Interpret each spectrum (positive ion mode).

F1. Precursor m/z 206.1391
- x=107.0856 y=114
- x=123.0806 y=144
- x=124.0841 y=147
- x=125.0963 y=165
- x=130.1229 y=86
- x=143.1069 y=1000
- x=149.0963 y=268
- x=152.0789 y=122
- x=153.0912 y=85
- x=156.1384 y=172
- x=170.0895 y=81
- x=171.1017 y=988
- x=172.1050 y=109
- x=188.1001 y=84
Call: C9H20NO4+; most likely C9H16O4 as [M+NH4]+. No structure assigned. RT 136 s.
Peak assignments: 107.0856: C8H11+ (CH9NO4 lost); 123.0806: C8H11O+ (CH9NO3 lost); 125.0963: C8H13O+ (CH7NO3 lost); 143.1069: C8H15O2+ (CH5NO2 lost); 153.0912: C9H13O2+ (2 H2O + NH3 lost); 171.1017: C9H15O3+ (H2O + NH3 lost)

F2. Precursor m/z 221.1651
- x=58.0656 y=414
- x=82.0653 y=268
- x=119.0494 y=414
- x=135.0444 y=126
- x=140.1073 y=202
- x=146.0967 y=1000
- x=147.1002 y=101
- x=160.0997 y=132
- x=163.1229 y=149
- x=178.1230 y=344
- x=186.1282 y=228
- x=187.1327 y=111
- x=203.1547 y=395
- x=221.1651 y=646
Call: C13H21N2O+; most likely C13H20N2O as [M+H]+. No structure assigned. RT 122 s.
Peak assignments: 58.0656: C3H8N+; 82.0653: C5H8N+; 119.0494: C8H7O+; 140.1073: C8H14NO+ (C5H7N lost); 146.0967: C10H12N+ (C3H9NO lost); 160.0997: C10H12N2+•; 163.1229: C10H15N2+ (C3H6O lost); 178.1230: C11H16NO+ (C2H5N lost); 186.1282: C13H16N+ (H2O + NH3 lost); 203.1547: C13H19N2+ (H2O lost); 221.1651: precursor

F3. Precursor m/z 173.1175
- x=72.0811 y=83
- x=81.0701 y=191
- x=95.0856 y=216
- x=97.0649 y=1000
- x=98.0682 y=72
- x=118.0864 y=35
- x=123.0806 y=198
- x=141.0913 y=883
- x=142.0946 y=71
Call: Composition C9H17O3+; not identified further. RT 134 s.
Peak assignments: 81.0701: C6H9+ (C3H8O3 lost); 95.0856: C7H11+ (C2H6O3 lost); 97.0649: C6H9O+ (C3H8O2 lost); 123.0806: C8H11O+ (CH6O2 lost); 141.0913: C8H13O2+ (CH4O lost)

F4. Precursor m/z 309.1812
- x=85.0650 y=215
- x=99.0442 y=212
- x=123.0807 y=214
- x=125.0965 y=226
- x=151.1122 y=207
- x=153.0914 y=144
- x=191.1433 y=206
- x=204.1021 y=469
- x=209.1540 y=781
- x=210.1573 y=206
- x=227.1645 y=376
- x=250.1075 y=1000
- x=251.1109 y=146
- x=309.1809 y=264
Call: C16H25N2O4+; most likely C16H25N2O4 as [M]+. No structure assigned. RT 116 s.
Peak assignments: 85.0650: C5H9O+; 99.0442: C5H7O2+; 123.0807: C8H11O+; 125.0965: C8H13O+; 151.1122: C10H15O+; 153.0914: C9H13O2+; 191.1433: C13H19O+; 204.1021: C12H14NO2+; 209.1540: C13H21O2+; 227.1645: C13H23O3+ (C3H2N2O lost); 250.1075: C13H16NO4+ (C3H9N lost); 309.1809: precursor
Structure candidates for C16H25N2O4 [M]+, most likely first: C[N+](C)(C)CC(O)CC(=O)NC(Cc1ccccc1)C(=O)O (in silico) (0.16); other (0.84)

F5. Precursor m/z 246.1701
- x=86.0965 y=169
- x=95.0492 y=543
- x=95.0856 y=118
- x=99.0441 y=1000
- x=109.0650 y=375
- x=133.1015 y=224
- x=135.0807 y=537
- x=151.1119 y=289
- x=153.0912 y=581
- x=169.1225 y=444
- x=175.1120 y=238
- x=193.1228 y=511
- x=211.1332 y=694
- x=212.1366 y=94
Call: Composition C12H24NO4+; not identified further. RT 135 s.
Peak assignments: 95.0492: C6H7O+; 95.0856: C7H11+; 99.0441: C5H7O2+; 109.0650: C7H9O+; 133.1015: C10H13+; 135.0807: C9H11O+; 151.1119: C10H15O+ (C2H9NO3 lost); 153.0912: C9H13O2+ (C3H11NO2 lost); 169.1225: C10H17O2+ (C2H7NO2 lost); 175.1120: C12H15O+ (H9NO3 lost); 193.1228: C12H17O2+ (2 H2O + NH3 lost); 211.1332: C12H19O3+ (H2O + NH3 lost)

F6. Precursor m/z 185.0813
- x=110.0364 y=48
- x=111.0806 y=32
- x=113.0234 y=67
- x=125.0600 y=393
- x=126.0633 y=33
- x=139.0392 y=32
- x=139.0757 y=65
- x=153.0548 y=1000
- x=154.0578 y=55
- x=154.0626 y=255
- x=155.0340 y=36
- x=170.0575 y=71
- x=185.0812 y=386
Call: Composition C9H13O4+; not identified further. RT 127 s.
Peak assignments: 113.0234: C5H5O3+ (C4H8O lost); 125.0600: C7H9O2+ (C2H4O2 lost); 139.0757: C8H11O2+ (CH2O2 lost); 153.0548: C8H9O3+ (CH4O lost); 154.0626: C8H10O3+•; 185.0812: precursor

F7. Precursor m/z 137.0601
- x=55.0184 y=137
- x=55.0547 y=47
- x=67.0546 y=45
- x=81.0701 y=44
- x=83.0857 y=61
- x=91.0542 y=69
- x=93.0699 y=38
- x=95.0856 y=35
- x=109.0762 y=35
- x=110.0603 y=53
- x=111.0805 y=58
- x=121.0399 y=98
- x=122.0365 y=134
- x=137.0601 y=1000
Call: Composition C8H9O2+; not identified further. RT 125 s.
Peak assignments: 55.0184: C3H3O+ (C5H6O lost); 55.0547: C4H7+ (C4H2O2 lost); 67.0546: C5H7+ (C3H2O2 lost); 81.0701: C6H9+ (C2O2 lost); 91.0542: C7H7+ (CH2O2 lost); 93.0699: C7H9+ (CO2 lost); 122.0365: C7H6O2+•; 137.0601: precursor

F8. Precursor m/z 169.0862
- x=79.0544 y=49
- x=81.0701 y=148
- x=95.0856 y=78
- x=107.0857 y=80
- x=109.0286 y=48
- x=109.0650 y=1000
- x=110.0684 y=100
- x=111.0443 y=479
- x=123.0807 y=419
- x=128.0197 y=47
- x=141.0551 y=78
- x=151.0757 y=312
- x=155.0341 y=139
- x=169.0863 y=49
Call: Composition C9H13O3+; not identified further. RT 116 s.
Peak assignments: 79.0544: C6H7+ (C3H6O3 lost); 81.0701: C6H9+ (C3H4O3 lost); 95.0856: C7H11+ (C2H2O3 lost); 107.0857: C8H11+ (CH2O3 lost); 109.0286: C6H5O2+ (C3H8O lost); 109.0650: C7H9O+ (C2H4O2 lost); 111.0443: C6H7O2+ (C3H6O lost); 123.0807: C8H11O+ (CH2O2 lost); 141.0551: C7H9O3+ (C2H4 lost); 151.0757: C9H11O2+ (H2O lost); 169.0863: precursor
Structure candidates for C9H12O3 [M+H]+, most likely first: 3-methyl-2-(3-oxobutyl)-2H-furan-5-one, CC(=O)CCC1OC(=O)C=C1C (0.18); Epoxyoxophorone, CC1(C)CC(=O)C2OC2(C)C1=O (0.04); 2-(3-oxobutyl)cyclopentane-1,3-dione, CC(=O)CCC1C(=O)CCC1=O (0.03); CC(=O)CCC1=C(C)COC1=O (in silico) (0.03); other (0.72)

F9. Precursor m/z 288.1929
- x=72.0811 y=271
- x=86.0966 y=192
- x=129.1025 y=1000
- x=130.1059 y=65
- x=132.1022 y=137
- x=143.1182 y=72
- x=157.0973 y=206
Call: C13H26N3O4+; most likely C13H25N3O4 as [M+H]+. No structure assigned. Class: Carboxylic acids and derivatives. RT 132 s.
Peak assignments: 72.0811: C4H10N+; 86.0966: C5H12N+; 129.1025: C6H13N2O+; 132.1022: C6H14NO2+; 143.1182: C7H15N2O+; 157.0973: C7H13N2O2+
Structure candidates for C13H25N3O4 [M+H]+, most likely first: Gly-Val-Leu, CC(C)CC(NC(=O)C(NC(=O)CN)C(C)C)C(=O)O (0.32); Gly-Val-Ile, CCC(C)C(NC(=O)C(NC(=O)CN)C(C)C)C(=O)O (0.07); other (0.61)

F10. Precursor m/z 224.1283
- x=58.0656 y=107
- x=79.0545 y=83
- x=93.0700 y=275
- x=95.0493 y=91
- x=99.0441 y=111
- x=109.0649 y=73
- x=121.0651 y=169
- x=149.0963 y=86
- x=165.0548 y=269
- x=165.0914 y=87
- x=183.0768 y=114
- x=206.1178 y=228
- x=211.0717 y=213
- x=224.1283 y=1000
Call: Composition C12H18NO3+; not identified further. RT 133 s.
Peak assignments: 58.0656: C3H8N+; 79.0545: C6H7+; 93.0700: C7H9+; 95.0493: C6H7O+; 99.0441: C5H7O2+; 109.0649: C7H9O+; 121.0651: C8H9O+; 149.0963: C10H13O+ (C2H5NO2 lost); 165.0548: C9H9O3+ (C3H9N lost); 165.0914: C10H13O2+ (C2H5NO lost); 206.1178: C12H16NO2+ (H2O lost); 224.1283: precursor

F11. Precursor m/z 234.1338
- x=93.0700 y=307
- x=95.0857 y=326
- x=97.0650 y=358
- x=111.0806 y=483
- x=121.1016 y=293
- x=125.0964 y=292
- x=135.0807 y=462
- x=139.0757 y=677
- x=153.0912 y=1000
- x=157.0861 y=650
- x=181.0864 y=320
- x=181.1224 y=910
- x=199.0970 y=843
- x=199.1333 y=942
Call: Composition C10H20NO5+; not identified further. RT 128 s.
Peak assignments: 93.0700: C7H9+; 95.0857: C7H11+; 97.0650: C6H9O+; 111.0806: C7H11O+; 121.1016: C9H13+; 125.0964: C8H13O+; 135.0807: C9H11O+ (CH9NO4 lost); 139.0757: C8H11O2+ (C2H9NO3 lost); 153.0912: C9H13O2+ (CH7NO3 lost); 157.0861: C8H13O3+ (C2H7NO2 lost); 181.0864: C10H13O3+ (2 H2O + NH3 lost); 199.0970: C10H15O4+ (H2O + NH3 lost)

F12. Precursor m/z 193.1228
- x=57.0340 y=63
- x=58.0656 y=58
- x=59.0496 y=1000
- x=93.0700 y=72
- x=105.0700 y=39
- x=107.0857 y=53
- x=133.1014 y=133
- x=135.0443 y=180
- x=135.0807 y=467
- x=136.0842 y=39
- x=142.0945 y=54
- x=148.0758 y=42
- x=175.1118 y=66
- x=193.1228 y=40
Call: Composition C12H17O2+; not identified further. RT 135 s.
Peak assignments: 57.0340: C3H5O+; 59.0496: C3H7O+; 93.0700: C7H9+; 107.0857: C8H11+ (C4H6O2 lost); 133.1014: C10H13+ (C2H4O2 lost); 135.0443: C8H7O2+ (C4H10 lost); 135.0807: C9H11O+ (C3H6O lost); 175.1118: C12H15O+ (H2O lost); 193.1228: precursor

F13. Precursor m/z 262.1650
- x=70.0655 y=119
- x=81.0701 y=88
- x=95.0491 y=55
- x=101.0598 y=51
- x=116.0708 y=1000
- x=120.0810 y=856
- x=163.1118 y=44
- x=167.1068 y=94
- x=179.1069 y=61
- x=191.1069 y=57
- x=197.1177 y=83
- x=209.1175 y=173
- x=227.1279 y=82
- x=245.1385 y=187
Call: Composition C12H24NO5+; not identified further. RT 134 s.
Peak assignments: 81.0701: C6H9+; 95.0491: C6H7O+; 101.0598: C5H9O2+; 163.1118: C11H15O+ (CH9NO4 lost); 167.1068: C10H15O2+ (C2H9NO3 lost); 179.1069: C11H15O2+ (CH9NO3 lost); 191.1069: C12H15O2+ (H9NO3 lost); 197.1177: C11H17O3+ (CH7NO2 lost); 209.1175: C12H17O3+ (2 H2O + NH3 lost); 227.1279: C12H19O4+ (H2O + NH3 lost); 245.1385: C12H21O5+ (NH3 lost)

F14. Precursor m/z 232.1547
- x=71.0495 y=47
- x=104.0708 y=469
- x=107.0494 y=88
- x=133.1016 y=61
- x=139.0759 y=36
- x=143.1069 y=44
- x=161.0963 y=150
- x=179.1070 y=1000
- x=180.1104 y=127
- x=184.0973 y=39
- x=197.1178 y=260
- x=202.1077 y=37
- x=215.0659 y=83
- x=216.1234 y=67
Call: Composition C11H22NO4+; not identified further. RT 114 s.
Peak assignments: 71.0495: C4H7O+; 107.0494: C7H7O+; 133.1016: C10H13+ (CH9NO4 lost); 143.1069: C8H15O2+ (C3H7NO2 lost); 161.0963: C11H13O+ (H9NO3 lost); 179.1070: C11H15O2+ (2 H2O + NH3 lost); 197.1178: C11H17O3+ (H2O + NH3 lost); 216.1234: C10H18NO4+ (CH4 lost)

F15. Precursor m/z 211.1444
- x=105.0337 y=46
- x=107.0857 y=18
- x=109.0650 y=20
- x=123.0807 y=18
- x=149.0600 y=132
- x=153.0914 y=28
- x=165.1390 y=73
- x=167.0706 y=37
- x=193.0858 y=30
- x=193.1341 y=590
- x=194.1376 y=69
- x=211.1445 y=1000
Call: Composition C11H19N2O2+; not identified further. RT 116 s.
Peak assignments: 105.0337: C7H5O+; 153.0914: C9H13O2+ (C2H6N2 lost); 165.1390: C10H17N2+ (CH2O2 lost); 193.1341: C11H17N2O+ (H2O lost); 211.1445: precursor

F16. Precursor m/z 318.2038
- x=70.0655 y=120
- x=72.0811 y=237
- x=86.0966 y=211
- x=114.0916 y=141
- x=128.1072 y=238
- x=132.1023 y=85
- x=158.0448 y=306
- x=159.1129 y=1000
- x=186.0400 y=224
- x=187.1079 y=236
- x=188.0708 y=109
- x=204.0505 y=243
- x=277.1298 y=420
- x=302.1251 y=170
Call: C14H28N3O5+; most likely C14H27N3O5 as [M+H]+. No structure assigned. RT 126 s.
Peak assignments: 70.0655: C4H8N+; 72.0811: C4H10N+; 86.0966: C5H12N+; 114.0916: C6H12NO+; 128.1072: C7H14NO+; 132.1023: C6H14NO2+; 158.0448: C6H8NO4+; 159.1129: C7H15N2O2+; 187.1079: C8H15N2O3+

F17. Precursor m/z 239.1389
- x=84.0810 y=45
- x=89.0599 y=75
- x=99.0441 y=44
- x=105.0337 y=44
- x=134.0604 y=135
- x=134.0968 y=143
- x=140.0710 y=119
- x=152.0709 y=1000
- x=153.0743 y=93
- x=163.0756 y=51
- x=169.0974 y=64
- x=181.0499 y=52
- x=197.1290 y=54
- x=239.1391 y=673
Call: C12H19N2O3+; most likely C12H18N2O3 as [M+H]+. No structure assigned. Class: Pyridines and derivatives. RT 114 s.
Peak assignments: 84.0810: C5H10N+; 99.0441: C5H7O2+; 105.0337: C7H5O+; 134.0604: C8H8NO+; 134.0968: C9H12N+; 140.0710: C7H10NO2+ (C5H9NO lost); 152.0709: C8H10NO2+ (C4H9NO lost); 163.0756: C10H11O2+ (C2H8N2O lost); 169.0974: C8H13N2O2+ (C4H6O lost); 197.1290: C10H17N2O2+ (C2H2O lost); 239.1391: precursor
Structure candidates for C12H18N2O3 [M+H]+, most likely first: CCCC(=O)NCc1c(CO)cnc(C)c1O (in silico) (0.07); Cc1ncc(CO)c(CNC(=O)C(C)C)c1O (0.05); other (0.88)

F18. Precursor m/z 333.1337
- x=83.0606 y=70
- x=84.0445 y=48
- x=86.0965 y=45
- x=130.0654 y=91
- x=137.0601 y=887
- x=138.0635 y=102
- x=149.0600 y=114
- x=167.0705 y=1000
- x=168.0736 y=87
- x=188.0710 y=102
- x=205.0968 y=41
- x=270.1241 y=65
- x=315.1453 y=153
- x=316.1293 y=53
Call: Composition C18H21O6+; not identified further. RT 121 s.
Peak assignments: 137.0601: C8H9O2+; 149.0600: C9H9O2+; 167.0705: C9H11O3+

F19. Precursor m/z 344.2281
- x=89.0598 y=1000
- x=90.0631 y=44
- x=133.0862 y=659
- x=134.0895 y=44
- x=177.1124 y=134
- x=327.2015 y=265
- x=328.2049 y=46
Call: [M+NH4]+ of C14H30O8: heptaethylene glycol, OCCOCCOCCOCCOCCOCCOCCO. RT 134 s.
Peak assignments: 89.0598: C4H9O2+ (piece *CCOCCO); 133.0862: C6H13O3+ (piece *CCOCCOCCO); 177.1124: C8H17O4+ (piece *CCOCCOCCOCCO); 327.2015: C14H31O8+ (NH3 lost)
Structure candidates for C14H30O8 [M+NH4]+, most likely first: heptaethylene glycol, OCCOCCOCCOCCOCCOCCOCCO (0.96); other (0.04)

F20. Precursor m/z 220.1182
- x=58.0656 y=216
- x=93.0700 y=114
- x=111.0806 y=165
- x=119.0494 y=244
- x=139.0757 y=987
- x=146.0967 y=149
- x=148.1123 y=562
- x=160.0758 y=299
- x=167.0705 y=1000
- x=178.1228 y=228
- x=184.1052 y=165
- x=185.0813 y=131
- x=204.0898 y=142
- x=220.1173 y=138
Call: Composition C9H18NO5+; not identified further. RT 127 s.
Peak assignments: 93.0700: C7H9+; 111.0806: C7H11O+; 119.0494: C8H7O+; 139.0757: C8H11O2+ (CH7NO3 lost); 167.0705: C9H11O3+ (2 H2O + NH3 lost); 185.0813: C9H13O4+ (H2O + NH3 lost); 220.1173: precursor

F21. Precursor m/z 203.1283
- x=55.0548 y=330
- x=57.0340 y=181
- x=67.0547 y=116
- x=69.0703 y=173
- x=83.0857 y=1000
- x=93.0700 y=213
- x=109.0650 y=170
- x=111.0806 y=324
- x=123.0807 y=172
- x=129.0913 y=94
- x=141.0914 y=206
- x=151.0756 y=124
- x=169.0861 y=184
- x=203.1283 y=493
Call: Composition C10H19O4+; not identified further. RT 133 s.
Peak assignments: 55.0548: C4H7+; 57.0340: C3H5O+; 67.0547: C5H7+; 69.0703: C5H9+; 83.0857: C6H11+; 93.0700: C7H9+; 109.0650: C7H9O+ (C3H10O3 lost); 111.0806: C7H11O+ (C3H8O3 lost); 123.0807: C8H11O+ (C2H8O3 lost); 129.0913: C7H13O2+ (C3H6O2 lost); 141.0914: C8H13O2+ (C2H6O2 lost); 151.0756: C9H11O2+ (CH8O2 lost); 169.0861: C9H13O3+ (CH6O lost); 203.1283: precursor

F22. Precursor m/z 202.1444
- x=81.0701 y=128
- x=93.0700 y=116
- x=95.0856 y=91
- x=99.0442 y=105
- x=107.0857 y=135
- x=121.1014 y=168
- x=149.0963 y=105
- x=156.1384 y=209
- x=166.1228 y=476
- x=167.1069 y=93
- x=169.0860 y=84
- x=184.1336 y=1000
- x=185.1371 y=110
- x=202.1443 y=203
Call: C10H20NO3+; most likely C10H19NO3 as [M+H]+. No structure assigned. RT 123 s.
Peak assignments: 81.0701: C6H9+; 93.0700: C7H9+; 95.0856: C7H11+; 99.0442: C5H7O2+; 107.0857: C8H11+ (C2H9NO3 lost); 121.1014: C9H13+ (CH7NO3 lost); 149.0963: C10H13O+ (2 H2O + NH3 lost); 156.1384: C9H18NO+ (CH2O2 lost); 166.1228: C10H16NO+ (2 H2O lost); 167.1069: C10H15O2+ (H2O + NH3 lost); 184.1336: C10H18NO2+ (H2O lost); 202.1443: precursor

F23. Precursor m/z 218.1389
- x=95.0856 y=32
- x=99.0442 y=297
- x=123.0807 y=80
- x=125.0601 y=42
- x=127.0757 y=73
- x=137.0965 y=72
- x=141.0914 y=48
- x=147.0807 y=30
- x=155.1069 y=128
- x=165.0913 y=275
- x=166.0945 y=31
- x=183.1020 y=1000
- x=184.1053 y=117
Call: C10H20NO4+; most likely C10H16O4 as [M+NH4]+. No structure assigned. RT 113 s.
Peak assignments: 99.0442: C5H7O2+; 123.0807: C8H11O+ (C2H9NO3 lost); 125.0601: C7H9O2+ (C3H11NO2 lost); 127.0757: C7H11O2+ (C3H9NO2 lost); 137.0965: C9H13O+ (CH7NO3 lost); 141.0914: C8H13O2+ (C2H7NO2 lost); 155.1069: C9H15O2+ (CH5NO2 lost); 165.0913: C10H13O2+ (2 H2O + NH3 lost); 183.1020: C10H15O3+ (H2O + NH3 lost)
Structure candidates for C10H16O4 [M+NH4]+, most likely first: 6,9-dioxo-decanoic acid, CC(=O)CCC(=O)CCCCC(=O)O (0.18); other (0.82)

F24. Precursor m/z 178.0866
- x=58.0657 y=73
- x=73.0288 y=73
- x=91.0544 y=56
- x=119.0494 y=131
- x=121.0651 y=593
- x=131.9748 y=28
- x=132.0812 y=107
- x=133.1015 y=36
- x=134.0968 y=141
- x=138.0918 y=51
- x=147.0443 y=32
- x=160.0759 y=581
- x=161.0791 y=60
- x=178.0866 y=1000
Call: Composition C10H12NO2+; not identified further. RT 118 s.
Peak assignments: 58.0657: C3H8N+; 73.0288: C3H5O2+; 91.0544: C7H7+ (C3H5NO2 lost); 119.0494: C8H7O+ (C2H5NO lost); 121.0651: C8H9O+ (C2H3NO lost); 132.0812: C9H10N+ (CH2O2 lost); 134.0968: C9H12N+ (CO2 lost); 147.0443: C9H7O2+ (CH5N lost); 160.0759: C10H10NO+ (H2O lost); 178.0866: precursor

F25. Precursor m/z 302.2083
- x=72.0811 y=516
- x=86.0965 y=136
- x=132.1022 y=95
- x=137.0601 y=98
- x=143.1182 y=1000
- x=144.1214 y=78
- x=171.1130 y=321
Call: C14H28N3O4+; most likely C14H27N3O4 as [M+H]+. No structure assigned. RT 129 s.
Peak assignments: 72.0811: C4H10N+; 86.0965: C5H12N+; 132.1022: C6H14NO2+; 137.0601: C8H9O2+; 143.1182: C7H15N2O+; 171.1130: C8H15N2O2+
Structure candidates for C14H27N3O4 [M+H]+, most likely first: Ala-Val-Ile, CCC(C)C(NC(=O)C(NC(=O)C(C)N)C(C)C)C(=O)O (0.18); Ala-Val-Leu, CC(C)CC(NC(=O)C(NC(=O)C(C)N)C(C)C)C(=O)O (0.12); other (0.70)

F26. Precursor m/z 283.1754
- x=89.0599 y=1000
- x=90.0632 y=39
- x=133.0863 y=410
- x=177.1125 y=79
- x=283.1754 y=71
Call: Level 2: Hexaethylene glycol | C12H26O7 | [M+H]+ | O(CCOCCO)CCOCCOCCOCCO. Class: Organic oxygen compounds > Organooxygen compounds. RT 117 s.
Peak assignments: 89.0599: C4H9O2+ (piece *CCOCCO); 133.0863: C6H13O3+ (piece *CCOCCOCCO); 177.1125: C8H17O4+ (piece *CCOCCOCCOCCO); 283.1754: precursor

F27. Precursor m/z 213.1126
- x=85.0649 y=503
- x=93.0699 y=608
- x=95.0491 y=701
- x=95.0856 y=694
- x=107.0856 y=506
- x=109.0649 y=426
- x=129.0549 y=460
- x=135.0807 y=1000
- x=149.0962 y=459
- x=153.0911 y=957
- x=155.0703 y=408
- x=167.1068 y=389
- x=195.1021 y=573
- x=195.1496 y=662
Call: Formula only (level 4): ion C11H17O4+; adduct uncertain. RT 123 s.
Peak assignments: 85.0649: C5H9O+; 93.0699: C7H9+; 95.0491: C6H7O+; 95.0856: C7H11+; 107.0856: C8H11+; 109.0649: C7H9O+; 129.0549: C6H9O3+ (C5H8O lost); 135.0807: C9H11O+ (C2H6O3 lost); 149.0962: C10H13O+ (CH2O2 + H2O lost); 153.0911: C9H13O2+ (C2H4O2 lost); 155.0703: C8H11O3+ (C3H6O lost); 167.1068: C10H15O2+ (CH2O2 lost); 195.1021: C11H15O3+ (H2O lost)

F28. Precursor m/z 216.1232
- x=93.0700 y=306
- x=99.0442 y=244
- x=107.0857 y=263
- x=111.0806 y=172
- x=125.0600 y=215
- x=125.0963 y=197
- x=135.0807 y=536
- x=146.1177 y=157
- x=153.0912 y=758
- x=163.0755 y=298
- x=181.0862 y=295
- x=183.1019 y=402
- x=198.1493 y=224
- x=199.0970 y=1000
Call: Composition C10H18NO4+; not identified further. RT 130 s.
Peak assignments: 93.0700: C7H9+; 99.0442: C5H7O2+; 107.0857: C8H11+; 111.0806: C7H11O+; 125.0600: C7H9O2+ (C3H9NO2 lost); 125.0963: C8H13O+ (C2H5NO3 lost); 135.0807: C9H11O+ (CH7NO3 lost); 153.0912: C9H13O2+ (CH5NO2 lost); 163.0755: C10H11O2+ (2 H2O + NH3 lost); 181.0862: C10H13O3+ (H2O + NH3 lost); 199.0970: C10H15O4+ (NH3 lost)

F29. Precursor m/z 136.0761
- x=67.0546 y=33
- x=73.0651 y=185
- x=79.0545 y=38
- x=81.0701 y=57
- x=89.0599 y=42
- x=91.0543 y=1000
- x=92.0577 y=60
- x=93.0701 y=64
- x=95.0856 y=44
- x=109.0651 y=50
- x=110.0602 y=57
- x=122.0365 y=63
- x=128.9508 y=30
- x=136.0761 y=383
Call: Composition C8H10NO+; not identified further. RT 119 s.
Peak assignments: 81.0701: C6H9+ (C2HNO lost); 91.0543: C7H7+ (CH3NO lost); 93.0701: C7H9+ (HNCO lost); 109.0651: C7H9O+ (HCN lost); 110.0602: C6H8NO+ (C2H2 lost); 136.0761: precursor

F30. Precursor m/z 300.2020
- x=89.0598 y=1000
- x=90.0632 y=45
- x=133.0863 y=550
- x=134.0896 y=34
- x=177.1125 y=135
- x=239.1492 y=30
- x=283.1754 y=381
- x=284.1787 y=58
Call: [M+NH4]+ of C12H26O7: Hexaethylene glycol, OCCOCCOCCOCCOCCOCCO. Class: Organooxygen compounds. RT 117 s.
Peak assignments: 89.0598: C4H9O2+ (piece *CCOCCO); 133.0863: C6H13O3+ (piece *CCOCCOCCO); 283.1754: C12H27O7+ (NH3 lost)
Structure candidates for C12H26O7 [M+NH4]+, most likely first: Hexaethylene glycol, OCCOCCOCCOCCOCCOCCO (0.94); other (0.06)

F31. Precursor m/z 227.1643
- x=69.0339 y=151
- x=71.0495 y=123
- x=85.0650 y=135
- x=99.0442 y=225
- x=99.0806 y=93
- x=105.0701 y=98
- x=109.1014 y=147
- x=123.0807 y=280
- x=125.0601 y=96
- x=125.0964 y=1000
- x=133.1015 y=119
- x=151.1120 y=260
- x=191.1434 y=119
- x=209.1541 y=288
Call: Composition C13H23O3+; not identified further. RT 117 s.
Peak assignments: 69.0339: C4H5O+; 71.0495: C4H7O+; 85.0650: C5H9O+; 99.0442: C5H7O2+; 99.0806: C6H11O+; 105.0701: C8H9+; 109.1014: C8H13+; 123.0807: C8H11O+; 125.0601: C7H9O2+; 125.0964: C8H13O+; 133.1015: C10H13+ (C3H10O3 lost); 151.1120: C10H15O+ (C3H8O2 lost); 191.1434: C13H19O+ (2 H2O lost); 209.1541: C13H21O2+ (H2O lost)

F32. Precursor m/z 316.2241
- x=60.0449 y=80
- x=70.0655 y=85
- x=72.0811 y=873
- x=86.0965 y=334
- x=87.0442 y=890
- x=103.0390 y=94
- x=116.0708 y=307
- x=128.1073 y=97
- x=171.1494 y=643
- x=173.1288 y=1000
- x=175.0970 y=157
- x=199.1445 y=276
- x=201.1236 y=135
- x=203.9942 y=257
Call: C15H30N3O4+; most likely C15H29N3O4 as [M+H]+. No structure assigned. RT 120 s.
Peak assignments: 60.0449: C2H6NO+; 70.0655: C4H8N+; 72.0811: C4H10N+; 86.0965: C5H12N+; 87.0442: C4H7O2+; 103.0390: C4H7O3+; 116.0708: C5H10NO2+; 128.1073: C7H14NO+; 171.1494: C9H19N2O+; 173.1288: C8H17N2O2+; 175.0970: C8H15O4+; 199.1445: C10H19N2O2+; 201.1236: C9H17N2O3+
Structure candidates for C15H29N3O4 [M+H]+, most likely first: CC(C)C(N)C(=O)NC(C(=O)NC(C(=O)O)C(C)C)C(C)C (0.10); other (0.90)

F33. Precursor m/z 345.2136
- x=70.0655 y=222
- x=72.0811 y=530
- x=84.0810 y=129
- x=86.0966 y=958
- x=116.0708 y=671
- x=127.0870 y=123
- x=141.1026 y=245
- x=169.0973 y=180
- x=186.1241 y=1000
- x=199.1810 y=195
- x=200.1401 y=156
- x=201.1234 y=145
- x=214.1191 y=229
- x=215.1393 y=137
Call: C15H29N4O5+; most likely C15H28N4O5 as [M+H]+. No structure assigned. RT 124 s.
Peak assignments: 70.0655: C4H8N+; 72.0811: C4H10N+; 84.0810: C5H10N+; 86.0966: C5H12N+; 116.0708: C5H10NO2+; 127.0870: C6H11N2O+; 141.1026: C7H13N2O+; 169.0973: C8H13N2O2+; 186.1241: C8H16N3O2+; 199.1810: C11H23N2O+; 200.1401: C9H18N3O2+; 201.1234: C9H17N2O3+; 214.1191: C9H16N3O3+; 215.1393: C10H19N2O3+

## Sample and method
Organism: Homo sapiens
Acquired on: Q Exactive
Study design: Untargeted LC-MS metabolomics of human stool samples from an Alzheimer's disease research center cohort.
Material: stool
Project: U19 Stanford ADRC Samples
Keywords: metabolomics, stool samples
MassIVE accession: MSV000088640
